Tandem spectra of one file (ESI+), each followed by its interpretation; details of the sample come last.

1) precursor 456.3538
over 50% | 89.0599 [C4H9O2+] / 133.0862
15 to 50% | 177.1125 [C8H17O4+] / 327.2020 [C14H31O8+]
up to 15% | 87.0442 / 113.1326 / 130.0865 / 239.1491 / 283.1752 / 439.3275 [C22H47O8+]
Likely formula C22H46O8 ([M+NH4]+, ion C22H50NO8+). Retention time: 573 s.
Candidates for C22H46O8 [M+NH4]+, with the chance of each: CCCCCCCCOCCOCCOCCOCCOCCOCCOCCO (0.50); CCCCC(CC)COCCOCCOCCOCCOCCOCCOCCO (0.07); something else (0.43)

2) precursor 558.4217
over 50% | 89.0599 [C4H9O2+] / 103.0755 [C5H11O2+] / 159.1382 [C9H19O2+]
15 to 50% | 87.0807 [C5H11O+] / 101.0963 [C6H13O+] / 115.1120 [C7H15O+] / 131.1069 [C7H15O2+] / 133.0861 / 145.1225 [C8H17O2+] / 147.1018 [C7H15O3+]
up to 15% | 81.0701 [C6H9+] / 83.0860 [C6H11+] / 85.0651 [C5H9O+] / 87.0443 [C4H7O2+] / 95.0857 / 97.1014 [C7H13+] / 101.0599 [C5H9O2+] / 103.0393 / 107.0857 / 109.1013 / 115.0754 [C6H11O2+] / 117.0548 [C5H9O3+] / 117.0912 [C6H13O2+] / 129.0914 [C7H13O2+] / 131.0709 / 161.1180 [C8H17O3+] / 175.1333 [C9H19O3+] / 189.1491 [C10H21O3+] / 191.1288 [C9H19O4+] / 203.1642 [C11H23O3+] / 217.1807 [C12H25O3+]
Likely formula C27H56O10 ([M+NH4]+, ion C27H60NO10+). Likely class: Organooxygen compounds. Retention time: 560 s.
Candidates for C27H56O10 [M+NH4]+, with the chance of each: CCCCCOCCOCCOCCOCCOCCOCCOCCOCCOCCOCCCC (0.11); something else (0.89)

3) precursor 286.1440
over 50% | 201.0549 [C12H9O3+ from *C(=O)C=CC=Cc1ccc2c(c1)OCO2] / 286.1443 [C17H20NO3+ precursor]
15 to 50% | 135.0443 [C8H7O2+]
up to 15% | 112.0759 [C6H10NO+ from *C(=O)N1CCCCC1] / 115.0543 [C9H7+] / 143.0494 [C10H7O+] / 171.0445 [C11H7O2+] / 173.0601 [C11H9O2+ from *C=CC=Cc1ccc2c(c1)OCO2] / 268.3004
Level 2: Piperine | C17H19NO3 | [M+H]+ | O=C(C=CC=Cc1ccc2c(c1)OCO2)N1CCCCC1. Retention time: 565 s.

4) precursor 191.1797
over 50% | 135.1170 [C10H15+]
15 to 50% | 83.0858 [C6H11+] / 107.0857 [C8H11+] / 121.1014 [C9H13+] / 191.1796 [C14H23+ precursor]
up to 15% | 91.0544 [C7H7+] / 93.0700 [C7H9+] / 95.0856 [C7H11+] / 105.0701 [C8H9+] / 109.1014 [C8H13+] / 119.0857 [C9H11+] / 133.1014 / 149.1327 [C11H17+]
Ion formula C14H23+; adduct and structure open. Retention time: 563 s.

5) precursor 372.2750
over 50% | 81.0702 [C6H9+] / 95.0857 [C7H11+] / 99.0442 [C5H7O2+] / 372.2753 [C20H38NO5+ precursor]
15 to 50% | 117.0548 [C5H9O3+] / 137.1328 [C10H17+] / 155.1433 [C10H19O+]
up to 15% | 79.0546 / 83.0858 [C6H11+] / 158.1179 [C8H16NO2+] / 159.0657 / 161.0814 [C7H13O4+] / 283.2637 [C18H35O2+] / 313.2016 [C17H29O5+]
Ion formula C20H38NO5+; adduct and structure open. Retention time: 562 s.

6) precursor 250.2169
over 50% | 208.2064 [C14H26N+]
15 to 50% | 107.0857 [C8H11+] / 135.1171 [C10H15+] / 138.0916 [C8H12NO+] / 172.1205 / 191.1798 [C14H23+] / 209.1905 [C14H25O+] / 218.1267 / 232.1783 / 250.2172 [C16H28NO+ precursor]
up to 15% | 83.0858 [C6H11+] / 93.0700 [C7H9+] / 95.0857 [C7H11+] / 105.0700 [C8H9+] / 109.1015 [C8H13+] / 119.0858 [C9H11+] / 120.0890 / 121.1015 [C9H13+] / 124.1123 [C8H14N+] / 133.1017 / 134.1048 / 144.0895 / 148.1209 / 149.1327 [C11H17+] / 152.1437 [C10H18N+] / 153.1277 [C10H17O+] / 162.1367 / 163.1487 [C12H19+] / 174.1361 / 176.1168 / 176.1518 / 190.1331 / 190.1677 / 200.1157 / 204.1839 / 209.1549
Ion formula C16H28NO+; adduct and structure open. This ion alone may not settle the call. Retention time: 568 s.

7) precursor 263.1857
over 50% | 117.0548 [C5H9O3+]
15 to 50% | 143.0857 [C11H11+] / 175.1484 / 203.1069 / 203.1434
up to 15% | 81.0701 [C6H9+] / 85.1014 [C6H13+] / 87.0443 [C4H7O2+] / 93.0700 [C7H9+] / 95.0857 [C7H11+] / 103.0755 [C5H11O2+] / 105.0700 [C8H9+] / 107.0857 [C8H11+] / 119.0857 [C9H11+] / 121.1012 [C9H13+] / 131.0857 [C10H11+] / 133.1013 / 145.1013 [C11H13+] / 147.0805 [C10H11O+] / 147.1170 [C11H15+] / 157.1014 / 159.1171 [C12H15+] / 161.0962 [C11H13O+] / 161.1328 [C12H17+] / 171.0807 / 171.1171 / 173.1328 [C13H17+] / 175.1123 [C12H15O+] / 185.0965 / 185.1326 / 189.0912 / 189.1275 / 217.1590 / 231.1024 / 231.1382 / 245.1537
Ion formula C13H27O5+; adduct and structure open. This ion alone may not settle the call. Retention time: 565 s.

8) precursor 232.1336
over 50% | 203.0943 [C12H13NO2+•] / 232.1336 [C14H18NO2+ precursor]
15 to 50% | 204.1022 [C12H14NO2+]
up to 15% | 88.0758 / 106.0864 / 171.1381 / 175.0992 / 188.0708 [C11H10NO2+] / 190.1222 / 191.1068
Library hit: 7-Diethylamino-4-methylcoumarin; C14H17NO2; [M+H]+; CCN(CC)c1ccc2c(C)cc(=O)oc2c1. Class: Phenylpropanoids and polyketides / Coumarins and derivatives. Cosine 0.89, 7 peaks. Retention time: 571 s.

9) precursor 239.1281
over 50% | 123.0442 [C7H7O2+] / 179.1068 [C11H15O2+]
15 to 50% | 81.0337 [C5H5O+] / 239.1281 [C13H19O4+ precursor]
up to 15% | 109.0285 / 207.1019 [C12H15O3+] / 207.1380
Likely formula C13H18O4 ([M+H]+, ion C13H19O4+). Retention time: 566 s.

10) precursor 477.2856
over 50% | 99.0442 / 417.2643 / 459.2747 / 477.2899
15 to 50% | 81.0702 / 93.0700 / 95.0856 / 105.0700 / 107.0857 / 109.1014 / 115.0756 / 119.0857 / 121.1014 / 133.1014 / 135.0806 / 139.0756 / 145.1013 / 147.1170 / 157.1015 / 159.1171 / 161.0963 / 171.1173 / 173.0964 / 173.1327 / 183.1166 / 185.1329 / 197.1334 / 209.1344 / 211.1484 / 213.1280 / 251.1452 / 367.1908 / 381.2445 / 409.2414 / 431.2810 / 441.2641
No confident match or formula. Retention time: 570 s.

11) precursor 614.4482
over 50% | 115.0756 [C6H11O2+]
15 to 50% | 97.0650 [C6H9O+] / 117.0912 [C6H13O2+]
up to 15% | 81.0703 [C6H9+] / 85.0651 / 87.0444 [C4H7O2+] / 87.0807 / 89.0599 [C4H9O2+] / 95.0856 / 99.0807 [C6H11O+] / 101.0599 / 101.0964 [C6H13O+] / 109.1015 [C8H13+] / 117.0550 [C5H9O3+] / 131.0706 [C6H11O3+] / 133.0863 / 157.1226 / 173.1177 [C9H17O3+] / 175.1333 [C9H19O3+] / 183.1750 [C12H23O+] / 233.1750 [C12H25O4+] / 370.2825
Likely formula C30H60O11 ([M+NH4]+, ion C30H64NO11+). Likely class: Organooxygen compounds. Retention time: 563 s.
Candidates for C30H60O11 [M+NH4]+, with the chance of each: CC(O)COC(C)COC(C)COC(C)COC(C)COC(C)COC(C)COC(C)COC(C)COCC1CO1 (in silico) (0.14); CC(CO)OCC(C)OCC(C)OCC(C)OCC(C)OCC(C)OCC(C)OCC(C)OCC(C)OCC1CO1 (in silico) (0.03); something else (0.83)

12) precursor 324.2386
over 50% | 117.0549 [C5H9O3+]
15 to 50% | 85.1015 [C6H13+] / 89.0600 [C4H9O2+]
up to 15% | 87.0444 / 161.0812 / 163.0969 [C7H15O4+] / 173.1540 [C10H21O2+] / 223.1182 [C9H19O6+] / 236.1290 / 274.1886 / 292.1993 / 307.2146
Likely formula C15H30O6 ([M+NH4]+, ion C15H34NO6+). Retention time: 563 s.
Candidates for C15H30O6 [M+NH4]+, with the chance of each: methyl 2-[2-[2-(2-hexoxyethoxy)ethoxy]ethoxy]acetate, CCCCCCOCCOCCOCCOCC(=O)OC (in silico) (0.22); something else (0.78)

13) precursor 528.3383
over 50% | 145.0862 [C7H13O3+]
15 to 50% | 117.0548 [C5H9O3+]
up to 15% | 87.0443 [C4H7O2+] / 89.0599 [C4H9O2+] / 97.1013 / 117.0912 / 131.0705 [C6H11O3+] / 133.0861 / 203.1280 / 327.2017 [C14H31O8+] / 486.2241
Likely formula C24H46O11 ([M+NH4]+, ion C24H50NO11+). Retention time: 557 s.
Candidates for C24H46O11 [M+NH4]+, with the chance of each: C=CCOCCOCCOCCOCCOCCOCCOCCOCCOCCC(=O)OCC (0.13); CCOC(=O)CCOCCOCCOCCOCCOCCOCCOCCOC1CCCCO1 (0.12); something else (0.75)

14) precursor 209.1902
over 50% | 153.1276 [C10H17O+] / 209.1903 [C14H25O+ precursor]
15 to 50% | 83.0858 [C6H11+] / 95.0856 [C7H11+] / 107.0857 [C8H11+] / 109.1013 [C8H13+] / 125.0963 [C8H13O+] / 135.1170 [C10H15+]
up to 15% | 81.0701 [C6H9+] / 83.0494 [C5H7O+] / 85.0650 [C5H9O+] / 85.1014 [C6H13+] / 93.0700 [C7H9+] / 97.0649 [C6H9O+] / 97.1013 [C7H13+] / 111.0806 [C7H11O+] / 111.1169 / 113.0962 / 121.1013 [C9H13+] / 123.1170 [C9H15+] / 139.1119 [C9H15O+] / 149.1327 [C11H17+] / 151.1484 [C11H19+] / 167.1432 [C11H19O+] / 191.1796 [C14H23+]
Ion formula C14H25O+; adduct and structure open. Retention time: 567 s.

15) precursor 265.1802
over 50% | 117.0548 [C5H9O3+]
15 to 50% | 81.0701 [C6H9+] / 95.0857 [C7H11+] / 107.0493 [C7H7O+] / 107.0857 [C8H11+] / 131.0857 [C10H11+] / 145.1014 [C11H13+] / 149.0963 [C10H13O+] / 159.1171 [C12H15+] / 173.0964 / 187.1484 [C14H19+] / 191.1068 [C12H15O2+] / 205.1226 [C13H17O2+] / 205.1592 [C14H21O+] / 233.1191 / 233.1557 / 247.1715 / 265.1828 [C16H25O3+ precursor]
up to 15% | 93.0701 [C7H9+] / 105.0701 [C8H9+] / 109.1013 [C8H13+] / 119.0857 [C9H11+] / 121.0650 [C8H9O+] / 121.1013 [C9H13+] / 125.0962 [C8H13O+] / 133.1013 / 135.0805 [C9H11O+] / 147.1170 [C11H15+] / 163.1119 [C11H15O+] / 173.1328 [C13H17+] / 177.1279 [C12H17O+] / 187.1122 [C13H15O+] / 201.0914 / 215.1073 / 219.1750 [C15H23O+] / 247.1349
Ion formula C16H25O3+; adduct and structure open. Retention time: 572 s.

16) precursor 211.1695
over 50% | 137.1325 [C10H17+]
15 to 50% | 81.0700 [C6H9+] / 95.0855 [C7H11+] / 179.1431 [C12H19O+]
up to 15% | 109.1012 [C8H13+] / 119.0856 / 133.1013 / 135.1169 [C10H15+] / 151.1482 [C11H19+] / 161.1326 [C12H17+] / 211.1693 [C13H23O2+ precursor]
Ion formula C13H23O2+; adduct and structure open. Retention time: 558 s.

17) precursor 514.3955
over 50% | 89.0599 [C4H9O2+] / 103.0756 [C5H11O2+] / 159.1383 [C9H19O2+]
15 to 50% | 87.0807 [C5H11O+] / 101.0600 [C5H9O2+] / 101.0963 [C6H13O+] / 115.1120 [C7H15O+] / 131.1070 [C7H15O2+] / 145.1227 [C8H17O2+] / 147.1018 [C7H15O3+] / 203.1645 [C11H23O3+]
up to 15% | 81.0702 [C6H9+] / 83.0859 [C6H11+] / 85.0648 [C5H9O+] / 87.0443 [C4H7O2+] / 93.0697 / 95.0859 [C7H11+] / 105.0698 / 107.0857 [C8H11+] / 109.1009 / 115.0757 [C6H11O2+] / 117.0548 [C5H9O3+] / 117.0913 [C6H13O2+] / 119.0854 [C9H11+] / 129.0907 [C7H13O2+] / 131.0700 / 133.0862 / 133.1009 / 161.1169 [C8H17O3+] / 175.1341 [C9H19O3+] / 189.1479 [C10H21O3+] / 205.1428 [C10H21O4+] / 217.1805 [C12H25O3+] / 397.2186 / 442.2508 / 497.3658
Likely formula C25H52O9 ([M+NH4]+, ion C25H56NO9+). Likely class: Organooxygen compounds. Retention time: 562 s.

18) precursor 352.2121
over 50% | 260.1651 [C16H22NO2+] / 320.1864 [C18H26NO4+]
15 to 50% | 100.0759 [C5H10NO+] / 189.0913 [C12H13O2+] / 288.1600 [C17H22NO3+] / 292.1913 [C17H26NO3+]
up to 15% | 77.0059 / 82.0654 / 99.0443 [C5H7O2+] / 107.0705 / 117.0547 / 119.0856 [C9H11+] / 133.1014 / 136.0758 [C8H10NO+] / 161.0963 [C11H13O+] / 178.0864 [C10H12NO2+] / 193.1226 / 204.1023 [C12H14NO2+] / 232.1696 [C15H22NO+] / 238.1447 / 242.1544 [C16H20NO+] / 250.1442 [C14H20NO3+] / 264.1599 / 270.1498 [C17H20NO2+] / 274.1815 / 276.1603 [C16H22NO3+] / 352.2147 [C19H30NO5+ precursor]
Likely formula C19H29NO5 ([M+H]+, ion C19H30NO5+). Retention time: 566 s.

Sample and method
Source given for the study: environmental samples
Mass spectrometer: Q Exactive
Material: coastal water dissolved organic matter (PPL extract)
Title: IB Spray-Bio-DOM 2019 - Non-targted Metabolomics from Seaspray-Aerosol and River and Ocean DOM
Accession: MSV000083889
